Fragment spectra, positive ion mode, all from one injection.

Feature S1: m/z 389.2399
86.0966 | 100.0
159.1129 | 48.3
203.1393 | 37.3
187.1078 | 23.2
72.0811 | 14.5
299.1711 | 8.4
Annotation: C17H33N4O6+; most likely C17H32N4O6 as [M+H]+. No structure assigned. tR 1.6 min.
Peak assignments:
- 72.0811: C4H10N+
- 86.0966: C5H12N+
- 159.1129: C7H15N2O2+
- 187.1078: C8H15N2O3+
- 203.1393: C9H19N2O3+
- 299.1711: C13H23N4O4+ loss of C4H10O2

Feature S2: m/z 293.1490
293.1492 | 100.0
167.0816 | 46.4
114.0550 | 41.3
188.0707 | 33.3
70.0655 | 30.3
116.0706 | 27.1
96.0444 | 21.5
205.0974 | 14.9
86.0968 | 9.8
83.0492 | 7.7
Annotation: Composition C15H21N2O4+; not identified further. tR 1.8 min.
Peak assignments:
- 70.0655: C4H8N+
- 83.0492: C5H7O+
- 86.0968: C5H12N+
- 96.0444: C5H6NO+
- 114.0550: C5H8NO2+
- 116.0706: C5H10NO2+
- 167.0816: C8H11N2O2+
- 188.0707: C11H10NO2+
- 205.0974: C11H13N2O2+ loss of C4H8O2
- 293.1492: precursor

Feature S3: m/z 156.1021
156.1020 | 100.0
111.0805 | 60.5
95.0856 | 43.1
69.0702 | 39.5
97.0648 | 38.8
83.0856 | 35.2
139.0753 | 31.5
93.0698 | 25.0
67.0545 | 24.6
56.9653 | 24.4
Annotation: Composition C8H14NO2+; not identified further. tR 1.8 min.
Peak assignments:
- 67.0545: C5H7+ loss of C3H7NO2
- 69.0702: C5H9+ loss of C3H5NO2
- 83.0856: C6H11+ loss of C2H3NO2
- 93.0698: C7H9+ loss of CH5NO2
- 95.0856: C7H11+ loss of CH3NO2
- 97.0648: C6H9O+ loss of C2H5NO
- 111.0805: C7H11O+ loss of CH3NO
- 139.0753: C8H11O2+ loss of NH3
- 156.1020: precursor

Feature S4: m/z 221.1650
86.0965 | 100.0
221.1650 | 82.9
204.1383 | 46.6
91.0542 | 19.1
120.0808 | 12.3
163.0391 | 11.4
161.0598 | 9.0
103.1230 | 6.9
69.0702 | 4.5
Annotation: C13H21N2O+; most likely C13H20N2O as [M+H]+. No structure assigned. Class: Benzene and substituted derivatives. tR 1.8 min.
Chance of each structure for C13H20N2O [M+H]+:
- N-(5-aminopentyl)-2-phenylacetamide, NCCCCCNC(=O)Cc1ccccc1 (in silico) (23%)
- not listed (77%)
Peak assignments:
- 69.0702: C5H9+
- 86.0965: C5H12N+
- 91.0542: C7H7+
- 103.1230: C5H15N2+
- 120.0808: C8H10N+
- 204.1383: C13H18NO+ loss of NH3
- 221.1650: precursor

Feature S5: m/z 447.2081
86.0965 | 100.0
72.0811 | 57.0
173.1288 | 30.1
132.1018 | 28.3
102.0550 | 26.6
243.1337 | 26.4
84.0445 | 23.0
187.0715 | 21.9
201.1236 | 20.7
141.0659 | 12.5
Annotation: C18H31N4O9+; most likely C18H30N4O9 as [M+H]+. No structure assigned. Class: Polypeptides. tR 1.6 min.
Peak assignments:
- 72.0811: C4H10N+
- 84.0445: C4H6NO+
- 86.0965: C5H12N+
- 102.0550: C4H8NO2+
- 132.1018: C6H14NO2+
- 141.0659: C6H9N2O2+
- 173.1288: C8H17N2O2+
- 187.0715: C7H11N2O4+
- 201.1236: C9H17N2O3+
- 243.1337: C11H19N2O4+

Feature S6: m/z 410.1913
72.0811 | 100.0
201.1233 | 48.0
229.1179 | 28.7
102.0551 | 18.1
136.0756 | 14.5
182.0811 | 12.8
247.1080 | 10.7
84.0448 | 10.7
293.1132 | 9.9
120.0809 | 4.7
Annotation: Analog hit: Glu-Val-Phe | CC(C)C(NC(=O)C(N)CCC(=O)O)C(=O)NC(Cc1ccccc1)C(=O)O | [M+H]+ | delta +15.9949 | +O. That gives C19H27N3O7 ([M+H]+). The scaffold is a hypothesis. tR 1.7 min.
Peak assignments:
- 72.0811: C4H10N+
- 84.0448: C4H6NO+
- 102.0551: C4H8NO2+
- 120.0809: C8H10N+
- 136.0756: C8H10NO+
- 182.0811: C9H12NO3+
- 201.1233: C9H17N2O3+
- 229.1179: C10H17N2O4+

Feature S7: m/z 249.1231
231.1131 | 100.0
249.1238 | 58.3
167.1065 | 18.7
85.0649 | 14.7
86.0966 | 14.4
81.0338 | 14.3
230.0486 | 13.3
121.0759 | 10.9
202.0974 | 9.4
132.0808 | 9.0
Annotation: Ion formula probably C13H17N2O3+. tR 1.6 min.
Peak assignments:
- 81.0338: C5H5O+
- 85.0649: C5H9O+
- 86.0966: C5H12N+
- 121.0759: C7H9N2+
- 132.0808: C9H10N+
- 167.1065: C10H15O2+ loss of C3H2N2O
- 231.1131: C13H15N2O2+ loss of H2O
- 249.1238: precursor

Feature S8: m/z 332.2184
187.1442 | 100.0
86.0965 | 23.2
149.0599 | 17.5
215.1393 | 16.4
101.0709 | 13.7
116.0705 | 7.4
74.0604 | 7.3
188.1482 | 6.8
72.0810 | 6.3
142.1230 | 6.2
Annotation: C15H30N3O5+; most likely C15H29N3O5 as [M+H]+. No structure assigned. Class: Carboxylic acids and derivatives. tR 1.8 min.
Chance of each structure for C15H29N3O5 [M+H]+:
- Thr-Leu-Val, CC(C)CC(NC(=O)C(N)C(C)O)C(=O)NC(C(=O)O)C(C)C (16%)
- Thr-Ile-Val, CCC(C)C(NC(=O)C(N)C(C)O)C(=O)NC(C(=O)O)C(C)C (11%)
- not listed (73%)
Peak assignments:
- 72.0810: C4H10N+
- 74.0604: C3H8NO+
- 86.0965: C5H12N+
- 101.0709: C4H9N2O+
- 116.0705: C5H10NO2+
- 142.1230: C8H16NO+
- 149.0599: C9H9O2+
- 187.1442: C9H19N2O2+
- 215.1393: C10H19N2O3+

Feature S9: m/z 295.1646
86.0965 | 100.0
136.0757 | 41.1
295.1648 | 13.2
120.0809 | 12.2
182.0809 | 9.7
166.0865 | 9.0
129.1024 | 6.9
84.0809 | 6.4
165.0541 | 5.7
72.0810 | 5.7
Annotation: [M+H]+ of C15H22N2O4: H-Leu-Tyr-OH, CC(C)CC(N)C(=O)NC(Cc1ccc(O)cc1)C(=O)O, or an isomer much like it. Class: Carboxylic acids and derivatives. tR 1.6 min.
Chance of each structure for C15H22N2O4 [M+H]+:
- H-Leu-Tyr-OH, CC(C)CC(N)C(=O)NC(Cc1ccc(O)cc1)C(=O)O (46%)
- Ile-Tyr, CCC(C)C(N)C(=O)NC(Cc1ccc(O)cc1)C(=O)O (7%)
- not listed (47%)
Peak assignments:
- 72.0810: C4H10N+
- 84.0809: C5H10N+
- 86.0965: C5H12N+
- 120.0809: C8H10N+
- 129.1024: C6H13N2O+
- 136.0757: C8H10NO+
- 165.0541: C9H9O3+
- 166.0865: C9H12NO2+
- 182.0809: C9H12NO3+
- 295.1648: precursor

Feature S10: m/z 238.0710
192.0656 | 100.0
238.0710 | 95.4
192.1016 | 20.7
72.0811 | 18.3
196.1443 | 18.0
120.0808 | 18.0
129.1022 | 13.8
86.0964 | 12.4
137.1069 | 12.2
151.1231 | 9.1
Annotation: C11H12NO5+; most likely C11H11NO5 as [M+H]+. No structure assigned. tR 1.6 min.
Peak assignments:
- 120.0808: C8H10N+
- 192.0656: C10H10NO3+ loss of CH2O2
- 238.0710: precursor

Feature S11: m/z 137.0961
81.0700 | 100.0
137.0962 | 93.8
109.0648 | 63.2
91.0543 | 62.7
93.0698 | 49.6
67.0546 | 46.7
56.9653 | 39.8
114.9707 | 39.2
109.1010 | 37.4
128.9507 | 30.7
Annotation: Composition C9H13O+; not identified further. tR 1.6 min.
Peak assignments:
- 67.0546: C5H7+ loss of C4H6O
- 81.0700: C6H9+ loss of C3H4O
- 91.0543: C7H7+ loss of C2H6O
- 93.0698: C7H9+ loss of C2H4O
- 109.0648: C7H9O+ loss of C2H4
- 109.1010: C8H13+ loss of CO
- 137.0962: precursor

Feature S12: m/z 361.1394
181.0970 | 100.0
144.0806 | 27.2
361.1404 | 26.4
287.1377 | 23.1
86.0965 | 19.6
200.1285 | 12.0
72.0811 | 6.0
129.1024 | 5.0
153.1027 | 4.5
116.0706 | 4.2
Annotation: C18H21N2O6+; most likely C18H20N2O6 as [M+H]+. No structure assigned. tR 1.6 min.
Peak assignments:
- 72.0811: C4H10N+
- 86.0965: C5H12N+
- 116.0706: C5H10NO2+
- 129.1024: C6H13N2O+
- 144.0806: C10H10N+
- 153.1027: C8H13N2O+
- 181.0970: C9H13N2O2+
- 287.1377: C16H19N2O3+ loss of C2H2O3
- 361.1404: precursor

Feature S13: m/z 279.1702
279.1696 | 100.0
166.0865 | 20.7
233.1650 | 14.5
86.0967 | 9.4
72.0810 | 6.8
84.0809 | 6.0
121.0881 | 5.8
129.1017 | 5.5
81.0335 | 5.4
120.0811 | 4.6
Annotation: C15H23N2O3+; most likely C15H22N2O3 as [M+H]+. No structure assigned. tR 1.7 min.
Chance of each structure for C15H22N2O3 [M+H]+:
- H-Leu-Phe-OH, CC(C)CC(N)C(=O)NC(Cc1ccccc1)C(=O)O (22%)
- H-Ile-Phe, CCC(C)C(N)C(=O)NC(Cc1ccccc1)C(=O)O (9%)
- not listed (69%)
Peak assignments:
- 72.0810: C4H10N+
- 81.0335: C5H5O+
- 84.0809: C5H10N+
- 86.0967: C5H12N+
- 120.0811: C8H10N+
- 121.0881: C8H11N+•
- 129.1017: C6H13N2O+
- 166.0865: C9H12NO2+
- 233.1650: C14H21N2O+ loss of CH2O2
- 279.1696: precursor

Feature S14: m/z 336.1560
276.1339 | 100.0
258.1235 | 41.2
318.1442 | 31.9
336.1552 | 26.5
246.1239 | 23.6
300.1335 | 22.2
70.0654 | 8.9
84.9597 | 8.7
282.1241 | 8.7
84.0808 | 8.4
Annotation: C16H22N3O5+; most likely C16H21N3O5 as [M+H]+. No structure assigned. tR 1.6 min.
Peak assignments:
- 70.0654: C4H8N+
- 84.0808: C5H10N+
- 246.1239: C13H16N3O2+ loss of C3H6O3
- 258.1235: C14H16N3O2+ loss of C2H6O3
- 276.1339: C14H18N3O3+ loss of C2H4O2
- 282.1241: C16H16N3O2+ loss of 3 H2O
- 300.1335: C16H18N3O3+ loss of 2 H2O
- 318.1442: C16H20N3O4+ loss of H2O
- 336.1552: precursor

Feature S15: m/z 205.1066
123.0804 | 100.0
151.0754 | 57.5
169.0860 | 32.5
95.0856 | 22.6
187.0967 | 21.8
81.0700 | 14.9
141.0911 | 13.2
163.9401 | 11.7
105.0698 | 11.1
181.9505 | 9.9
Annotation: C9H17O5+; most likely C9H16O5 as [M+H]+. No structure assigned. tR 1.7 min.
Chance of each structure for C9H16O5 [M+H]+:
- 4-hydroxynonanedioic acid, O=C(O)CCCCC(O)CCC(=O)O (15%)
- 3-hydroxynonanedioic acid, O=C(O)CCCCCC(O)CC(=O)O (in silico) (8%)
- 2-hydroxynonanedioic acid, O=C(O)CCCCCCC(O)C(=O)O (7%)
- not listed (70%)
Peak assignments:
- 81.0700: C6H9+
- 95.0856: C7H11+
- 105.0698: C8H9+
- 123.0804: C8H11O+ loss of CH6O4
- 141.0911: C8H13O2+ loss of CH2O2 + H2O
- 151.0754: C9H11O2+ loss of 3 H2O
- 169.0860: C9H13O3+ loss of 2 H2O
- 187.0967: C9H15O4+ loss of H2O

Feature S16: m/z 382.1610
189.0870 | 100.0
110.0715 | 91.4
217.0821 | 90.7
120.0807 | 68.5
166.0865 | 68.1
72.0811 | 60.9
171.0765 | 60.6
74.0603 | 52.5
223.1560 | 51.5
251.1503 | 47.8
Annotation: C17H24N3O7+; most likely C17H23N3O7 as [M+H]+. No structure assigned. tR 1.7 min.
Chance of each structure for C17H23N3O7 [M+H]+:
- Asp-Thr-Phe, CC(O)C(NC(=O)C(N)CC(=O)O)C(=O)NC(Cc1ccccc1)C(=O)O (9%)
- Ser-Glu-Phe, NC(CO)C(=O)NC(CCC(=O)O)C(=O)NC(Cc1ccccc1)C(=O)O (7%)
- Glu-Ser-Phe, NC(CCC(=O)O)C(=O)NC(CO)C(=O)NC(Cc1ccccc1)C(=O)O (4%)
- not listed (80%)
Peak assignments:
- 72.0811: C4H10N+
- 74.0603: C3H8NO+
- 110.0715: C5H8N3+
- 120.0807: C8H10N+
- 166.0865: C9H12NO2+
- 171.0765: C7H11N2O3+
- 189.0870: C7H13N2O4+
- 217.0821: C8H13N2O5+
- 223.1560: C13H21NO2+•

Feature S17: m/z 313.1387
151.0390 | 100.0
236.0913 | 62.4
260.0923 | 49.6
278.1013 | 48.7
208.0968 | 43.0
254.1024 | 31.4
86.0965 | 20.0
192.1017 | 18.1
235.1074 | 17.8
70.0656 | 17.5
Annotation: Composition C14H21N2O6+; not identified further. tR 1.5 min.
Peak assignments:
- 70.0656: C4H8N+
- 86.0965: C5H12N+
- 151.0390: C8H7O3+
- 192.1017: C11H14NO2+
- 208.0968: C11H14NO3+
- 235.1074: C12H15N2O3+ loss of C2H6O3
- 236.0913: C12H14NO4+ loss of C2H7NO2
- 254.1024: C12H16NO5+ loss of C2H5NO
- 260.0923: C14H14NO4+ loss of 2 H2O + NH3
- 278.1013: C14H16NO5+ loss of H2O + NH3

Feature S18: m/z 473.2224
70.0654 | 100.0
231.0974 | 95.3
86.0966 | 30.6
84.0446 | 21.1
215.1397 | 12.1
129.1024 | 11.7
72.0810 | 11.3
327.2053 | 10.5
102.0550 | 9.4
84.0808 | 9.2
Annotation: C20H33N4O9+; most likely C20H32N4O9 as [M+H]+. No structure assigned. tR 1.5 min.
Chance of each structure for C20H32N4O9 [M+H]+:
- CCC(C)C(NC(=O)C(N)CCC(=O)O)C(=O)N1CCCC1C(=O)NC(CC(=O)O)C(=O)O (in silico) (6%)
- CC(C)CC(NC(=O)C(N)CCC(=O)O)C(=O)N1CCCC1C(=O)NC(CC(=O)O)C(=O)O (in silico) (4%)
- CCC(C)C(N)C(=O)NC(CCC(=O)O)C(=O)N1CCCC1C(=O)NC(CC(=O)O)C(=O)O (in silico) (4%)
- not listed (86%)
Peak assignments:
- 70.0654: C4H8N+
- 72.0810: C4H10N+
- 84.0446: C4H6NO+
- 84.0808: C5H10N+
- 86.0966: C5H12N+
- 102.0550: C4H8NO2+
- 129.1024: C6H13N2O+
- 215.1397: C10H19N2O3+
- 231.0974: C9H15N2O5+
- 327.2053: C17H29NO5+•

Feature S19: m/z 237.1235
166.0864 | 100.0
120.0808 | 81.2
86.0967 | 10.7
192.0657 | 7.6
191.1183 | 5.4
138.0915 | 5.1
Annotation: C12H17N2O3+; most likely C12H16N2O3 as [M+H]+. No structure assigned. tR 1.8 min.
Chance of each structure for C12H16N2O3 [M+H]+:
- Ala-phe, CC(N)C(=O)NC(Cc1ccccc1)C(=O)O (30%)
- not listed (70%)
Peak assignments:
- 86.0967: C5H12N+
- 120.0808: C8H10N+
- 138.0915: C8H12NO+ loss of C4H5NO2
- 166.0864: C9H12NO2+ loss of C3H5NO
- 191.1183: C11H15N2O+ loss of CH2O2
- 192.0657: C10H10NO3+ loss of C2H7N

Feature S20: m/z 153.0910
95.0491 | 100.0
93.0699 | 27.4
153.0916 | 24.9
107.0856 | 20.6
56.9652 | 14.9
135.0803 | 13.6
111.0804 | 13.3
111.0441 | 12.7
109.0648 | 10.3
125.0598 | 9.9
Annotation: Composition C9H13O2+; not identified further. tR 1.6 min.
Peak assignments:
- 93.0699: C7H9+ loss of C2H4O2
- 95.0491: C6H7O+ loss of C3H6O
- 107.0856: C8H11+ loss of CH2O2
- 109.0648: C7H9O+ loss of C2H4O
- 111.0441: C6H7O2+ loss of C3H6
- 111.0804: C7H11O+ loss of C2H2O
- 125.0598: C7H9O2+ loss of C2H4
- 135.0803: C9H11O+ loss of H2O
- 153.0916: precursor

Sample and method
Source: Homo sapiens
MS platform: Q Exactive
This injection: dose: 20 mg feces; method: C18 RP-UHPLC Q Exactive positive; material: feces
Dataset: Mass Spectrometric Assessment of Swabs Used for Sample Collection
